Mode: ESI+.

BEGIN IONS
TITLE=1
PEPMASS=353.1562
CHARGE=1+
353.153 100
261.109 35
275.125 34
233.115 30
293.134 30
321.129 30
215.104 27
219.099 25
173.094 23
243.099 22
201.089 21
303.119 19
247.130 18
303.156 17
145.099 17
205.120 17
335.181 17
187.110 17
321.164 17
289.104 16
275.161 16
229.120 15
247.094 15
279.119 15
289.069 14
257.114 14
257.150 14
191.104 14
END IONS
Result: Ion C18H25O7+, likely [M+H]+ of C18H24O7; structure open. Confidence 0.85. RT = 7.0 min.
Fragment ions: 353.153 C18H25O7+ (precursor) | 321.129 C17H21O6+ loss of CH4O | 303.119 C17H19O5+ loss of CH6O2 | 293.134 C16H21O5+ loss of C2H4O2 | 289.104 C16H17O5+ loss of C2H8O2 | 279.119 C15H19O5+ loss of C3H6O2 | 275.161 C17H23O3+ loss of CH2O4 | 275.125 C16H19O4+ loss of C2H6O3 | 261.109 C15H17O4+ loss of C3H8O3 | 257.150 C17H21O2+ loss of CH4O5 | 257.114 C16H17O3+ loss of C2H8O4 | 247.130 C15H19O3+ | 247.094 C14H15O4+ | 243.099 C15H15O3+ | 233.115 C14H17O3+ | 229.120 C15H17O2+ | 219.099 C13H15O3+ | 215.104 C14H15O2+ | 205.120 C13H17O2+ | 201.089 C13H13O2+ | 191.104 C12H15O2+ | 187.110 C13H15O+ | 173.094 C12H13O+ | 145.099 C11H13+

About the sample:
Listed for the study as a whole: Synechococcus, environmental samples
Mass spectrometer: Orbitrap Fusion
Preparation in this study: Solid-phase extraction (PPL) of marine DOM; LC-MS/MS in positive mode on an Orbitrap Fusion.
Run details: method: positive mode MS2, Orbitrap Fusion; material: algal extract diluted in marine DOM
Dataset: DOM Interlab-LCMS 2021 - lab20
